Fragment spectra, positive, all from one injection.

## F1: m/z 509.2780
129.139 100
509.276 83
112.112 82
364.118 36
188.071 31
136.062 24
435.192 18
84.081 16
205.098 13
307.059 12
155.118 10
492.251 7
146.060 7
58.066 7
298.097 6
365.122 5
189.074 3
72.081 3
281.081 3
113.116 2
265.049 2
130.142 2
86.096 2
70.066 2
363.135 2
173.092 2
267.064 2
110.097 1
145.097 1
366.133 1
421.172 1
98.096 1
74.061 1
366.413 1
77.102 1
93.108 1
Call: Likely formula C28H36N4O5 ([M+H]+, ion C28H37N4O5+). Confidence 0.95. Retention time: 53 s.
Fragment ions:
- 58.066 C3H8N+
- 84.081 C5H10N+
- 112.112 C7H14N+
- 129.139 C7H17N2+
- 146.060 C9H8NO+
- 155.118 C8H15N2O+
- 188.071 C11H10NO2+
- 205.098 C11H13N2O2+
- 307.059 C18H11O5+
- 364.118 C21H18NO5+
- 435.192 C25H27N2O5+ (C3H10N2 lost)
- 492.251 C28H34N3O5+ (NH3 lost)
- 509.276 C28H37N4O5+ precursor

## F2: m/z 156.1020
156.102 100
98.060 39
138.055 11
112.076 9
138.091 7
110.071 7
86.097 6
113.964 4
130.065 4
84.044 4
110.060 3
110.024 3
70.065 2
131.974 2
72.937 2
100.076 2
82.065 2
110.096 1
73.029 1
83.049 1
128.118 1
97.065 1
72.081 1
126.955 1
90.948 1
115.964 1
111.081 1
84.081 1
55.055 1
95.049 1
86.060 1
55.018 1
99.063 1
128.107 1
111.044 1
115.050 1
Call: Ion formula C8H14NO2+; adduct and structure open. Confidence 0.99. Retention time: 48 s.
Fragment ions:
- 70.065 C4H8N+ (C4H6O2 lost)
- 82.065 C5H8N+ (C3H6O2 lost)
- 84.044 C4H6NO+ (C4H8O lost)
- 86.097 C5H12N+ (C3H2O2 lost)
- 98.060 C5H8NO+ (C3H6O lost)
- 100.076 C5H10NO+ (C3H4O lost)
- 110.060 C6H8NO+ (C2H6O lost)
- 112.076 C6H10NO+ (C2H4O lost)
- 138.091 C8H12NO+ (H2O lost)
- 156.102 C8H14NO2+ precursor

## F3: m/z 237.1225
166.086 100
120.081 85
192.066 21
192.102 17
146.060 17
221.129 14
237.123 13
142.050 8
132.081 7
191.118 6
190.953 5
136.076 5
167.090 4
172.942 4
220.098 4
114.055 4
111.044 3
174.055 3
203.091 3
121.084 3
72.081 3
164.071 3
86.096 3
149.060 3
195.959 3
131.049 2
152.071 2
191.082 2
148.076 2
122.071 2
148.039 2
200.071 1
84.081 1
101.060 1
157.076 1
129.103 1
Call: Formula C12H16N2O3, ion [M+H]+. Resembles Ala-phe (CC(N)C(=O)NC(Cc1ccccc1)C(=O)O) but not peak for peak; possibly an isomer. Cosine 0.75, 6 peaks. Retention time: 48 s.
Fragment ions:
- 120.081 C8H10N+
- 131.049 C9H7O+
- 149.060 C9H9O2+ (C3H8N2O lost)
- 166.086 C9H12NO2+ (C3H5NO lost)
- 191.118 C11H15N2O+ (CH2O2 lost)
- 237.123 C12H17N2O3+ precursor

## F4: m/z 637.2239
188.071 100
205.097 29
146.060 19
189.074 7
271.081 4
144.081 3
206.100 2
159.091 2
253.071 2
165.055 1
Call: Unknown. Retention time: 48 s.

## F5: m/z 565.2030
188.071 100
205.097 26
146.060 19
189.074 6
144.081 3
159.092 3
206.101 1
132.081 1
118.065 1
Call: No confident match or formula. Retention time: 47 s.

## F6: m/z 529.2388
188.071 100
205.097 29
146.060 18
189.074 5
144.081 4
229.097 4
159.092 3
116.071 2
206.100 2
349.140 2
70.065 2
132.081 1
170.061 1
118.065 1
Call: No annotation. Retention time: 50 s.

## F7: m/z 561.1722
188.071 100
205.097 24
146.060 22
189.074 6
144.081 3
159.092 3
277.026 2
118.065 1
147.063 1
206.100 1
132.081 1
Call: No annotation. Retention time: 48 s.

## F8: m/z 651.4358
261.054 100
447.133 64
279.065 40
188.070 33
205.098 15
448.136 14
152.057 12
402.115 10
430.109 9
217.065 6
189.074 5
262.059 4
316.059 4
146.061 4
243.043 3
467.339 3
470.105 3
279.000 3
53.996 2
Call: Unassigned. Retention time: 49 s.
